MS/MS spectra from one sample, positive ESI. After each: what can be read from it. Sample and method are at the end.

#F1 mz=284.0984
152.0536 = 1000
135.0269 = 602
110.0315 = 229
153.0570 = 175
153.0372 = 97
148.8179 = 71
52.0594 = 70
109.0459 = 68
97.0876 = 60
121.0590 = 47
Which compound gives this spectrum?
Likely formula C10H13N5O5 ([M+H]+, ion C10H14N5O5+). Class: Purine nucleosides. RT 0.9 min.
Structure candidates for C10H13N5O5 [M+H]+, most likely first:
- Guanosine, Nc1nc2c(ncn2C2OC(CO)C(O)C2O)c(=O)[nH]1 42%
- not listed 58%

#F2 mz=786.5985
184.0709 = 1000
185.0714 = 118
786.6013 = 106 "precursor"
605.5494 = 94 "C39H73O4+ (loss of C5H12NO4P)"
604.5389 = 68
45.9863 = 63
202.9335 = 61
227.0320 = 61
603.5646 = 56
593.0650 = 55
699.4012 = 55
459.2394 = 54
424.8045 = 52
120.0781 = 50
606.5801 = 49 "C39H76NO3+ (loss of C5H9O5P)"
688.1072 = 49
104.0998 = 48
124.9940 = 48
460.2553 = 48
499.2253 = 48
237.8604 = 46
624.3040 = 46
650.1967 = 46
674.9877 = 46
604.2861 = 45
629.8145 = 45
637.2147 = 45
177.0437 = 42
Annotation?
[M+H]+ of PC 36:2, C44H84NO8P (rule-based lipid annotation). RT 6.7 min.

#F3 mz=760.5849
184.0712 = 1000
760.5878 = 141 "precursor"
185.0741 = 105
124.9940 = 62
184.1146 = 61
104.1071 = 53 "C5H14NO+"
140.0673 = 48
190.0117 = 47
569.2013 = 47
97.9908 = 45
525.3792 = 44
338.9819 = 39
464.9757 = 39
699.4591 = 39
134.0146 = 38
98.9797 = 36
496.3557 = 36
546.9147 = 34
685.2007 = 34
726.2453 = 34
282.0415 = 33
337.2639 = 33
491.0333 = 33
162.0396 = 32
499.2609 = 32
550.1599 = 32
116.0262 = 31
591.1931 = 31
What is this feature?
phosphatidylcholine; PC 34:1; C42H82NO8P; [M+H]+. RT 6.9 min.

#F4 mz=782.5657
184.0706 = 1000
146.9802 = 126 "C2H5NaO4P+"
782.5714 = 122 "precursor"
599.5031 = 112
723.4905 = 99 "C39H73NaO8P+ (loss of C3H9N)"
577.5189 = 80
185.0718 = 69
723.5564 = 55
86.0931 = 49
600.5031 = 48 "C33H72NNaO4P+ (loss of C9H10O4)"
724.5018 = 45
725.5060 = 45 "C39H75NaO8P+ (loss of C3H7N)"
164.9917 = 42 "C2H7NaO5P+"
104.1009 = 33
599.5662 = 33
121.0997 = 32
340.2933 = 30
73.9545 = 30
702.7275 = 30
599.7353 = 29
122.0774 = 29
531.3872 = 29
598.5547 = 28
64.0540 = 28
148.9925 = 28
168.0640 = 28
124.9964 = 28
164.1212 = 28
Annotation?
Composition C42H82NNaO8P+; not identified further. Class: Glycerophospholipids. RT 8.2 min.

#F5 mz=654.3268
581.2429 = 1000 "C28H38N4NaO6S+ (loss of C4H11N)"
637.3042 = 738 "C32H46N4NaO6S+ (loss of NH3)"
525.1835 = 275
638.3054 = 263
526.1851 = 255
582.2443 = 161
393.0869 = 142
107.8665 = 118
168.0331 = 118
282.2751 = 117
189.1604 = 113
147.1227 = 112 "C5H15N4O+"
412.3029 = 110
221.1133 = 105
237.1159 = 101
372.8567 = 101
583.2446 = 100
118.0802 = 96
414.2589 = 95
509.4663 = 95
507.2835 = 88
397.3842 = 84 "C29H49+"
639.3390 = 84
377.4270 = 83
233.1592 = 81 "C9H21N4O3+"
639.3054 = 81
337.0227 = 79
264.2657 = 76
Which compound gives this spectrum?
Formula only (level 4): ion C32H49N5NaO6S+; adduct uncertain. RT 8.6 min.

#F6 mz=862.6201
520.5061 = 1000 "C34H66NO2+"
264.2657 = 669 "C18H34N+"
521.5077 = 451
265.2680 = 229
844.6116 = 193 "C46H86NO12+ (loss of H2O)"
252.2685 = 160 "C17H34N+"
502.4984 = 146 "C34H64NO+"
282.2767 = 140 "C18H36NO+"
522.5082 = 120
503.4936 = 88
490.4923 = 79 "C33H64NO+"
845.6126 = 69
131.0310 = 61
538.5091 = 55
725.5626 = 54
271.2000 = 50
504.5094 = 50 "C34H66NO+"
257.2578 = 49
859.5933 = 48
266.2746 = 47
503.3698 = 44
93.0769 = 42
505.5020 = 42
605.5522 = 41
623.4932 = 40
289.1832 = 38
515.6941 = 38
405.3884 = 37
What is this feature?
Tentative: Hex2Cer 18:1;O2/16:0 (C46H87NO13, [M+H]+). Compound class: dihexosylceramide. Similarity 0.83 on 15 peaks. RT 10.4 min.

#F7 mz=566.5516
264.2668 = 1000 "C18H34N+"
265.2686 = 545
327.3343 = 431
282.2788 = 322 "C18H36NO+"
226.9506 = 314
310.3152 = 239
299.3055 = 214
283.2823 = 201
237.2422 = 164
309.3198 = 161
252.2675 = 136 "C17H34N+"
281.2945 = 136
163.0234 = 134
548.5429 = 124 "C36H70NO2+ (loss of H2O)"
564.5234 = 124
302.0110 = 118
530.5403 = 115
549.5438 = 115
284.0457 = 110
373.0229 = 110
243.9331 = 107
250.0345 = 107
311.3213 = 104
383.0255 = 102
247.2370 = 100
306.3240 = 100
213.0626 = 97
202.0996 = 96
What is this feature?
Lipid: Cer 18:1;O2/18:0 (C36H71NO3, [M+H]+). RT 11.4 min.

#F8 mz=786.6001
184.0720 = 1000
146.9795 = 140
185.0779 = 126
605.5642 = 117
784.5835 = 107
124.9988 = 87 "C2H6O4P+"
339.2848 = 77
150.1454 = 76
620.0565 = 72
186.0733 = 70
311.2530 = 70
510.3479 = 67
111.1118 = 65
725.3157 = 65
783.5729 = 65
97.0977 = 63
315.2252 = 63
125.0702 = 61
666.4643 = 61
713.5560 = 61
183.8994 = 60
509.3335 = 60
123.0330 = 57
297.2076 = 57
95.0808 = 56
578.5306 = 56
321.2431 = 55 "C20H33O3+"
782.5651 = 55
Identity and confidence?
Composition C44H85NO8P+; not identified further. Class: Glycerophospholipids. RT 12.0 min.

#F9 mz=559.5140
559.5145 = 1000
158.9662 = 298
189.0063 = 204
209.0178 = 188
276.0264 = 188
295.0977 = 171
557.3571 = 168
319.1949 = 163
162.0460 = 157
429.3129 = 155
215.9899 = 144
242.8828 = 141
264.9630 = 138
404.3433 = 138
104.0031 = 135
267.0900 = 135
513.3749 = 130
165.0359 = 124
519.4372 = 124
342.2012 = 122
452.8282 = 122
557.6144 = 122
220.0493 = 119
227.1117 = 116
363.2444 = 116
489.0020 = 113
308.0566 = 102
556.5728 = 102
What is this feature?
Not annotated. RT 12.1 min.

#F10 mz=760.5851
184.0708 = 1000
185.0738 = 448
760.5832 = 161 "precursor"
95.0857 = 126 "C7H11+"
112.1135 = 122
101.0670 = 120
283.2654 = 116
429.3780 = 116
428.9630 = 114
346.1906 = 112
377.0882 = 112
675.5214 = 112
661.6432 = 109
757.5582 = 109
461.8271 = 107
145.9992 = 105 "C4H5NO3P+"
328.0878 = 105
97.0741 = 103
196.1025 = 99
494.5161 = 99
695.0146 = 99
411.1382 = 97
573.4933 = 95
631.4885 = 95
757.6456 = 95
211.0910 = 93
268.2695 = 93
361.0077 = 93
Annotation?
Level 3: PC 34:1 | C42H82NO8P | [M+H]+. Sum composition; the individual chains are not resolved. RT 12.2 min.

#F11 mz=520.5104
264.2673 = 1000 "C18H34N+"
265.2704 = 189
270.3165 = 176 "C18H40N+"
282.2758 = 142 "C18H36NO+"
256.2637 = 74 "C16H34NO+"
252.2681 = 73 "C17H34N+"
283.2840 = 73
266.2751 = 66
85.0957 = 63
305.0320 = 60
300.2871 = 58 "C18H38NO2+"
237.7301 = 57
111.1142 = 56
202.8753 = 49
515.3104 = 46
82.0639 = 46 "C5H8N+"
95.0850 = 45 "C7H11+"
224.2295 = 45
141.1690 = 44
462.2477 = 44
97.0802 = 43
114.0865 = 43
269.3004 = 43
264.1319 = 42
240.2609 = 41
252.1711 = 41
517.3340 = 41
283.3233 = 40
What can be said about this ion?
Head-group and chain ions give ceramide: Cer 18:1;O2/16:0, C34H67NO3, [M+H-H2O]+. RT 12.7 min.

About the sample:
Study organism: Homo sapiens
Mass spectrometer: maXis
Study design: Cultured microbial communities from cystic fibrosis sputum were grown in tubes and sectioned along an oxygen gradient. Tubes were treated with antibiotics (tobramycin) or left untreated, and sections were profiled by LC-MS.
Preparation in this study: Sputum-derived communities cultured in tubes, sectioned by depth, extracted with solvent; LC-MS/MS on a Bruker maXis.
This injection: treatment: untreated; material: sputum culture section
Title: 3D WinCF Tubes
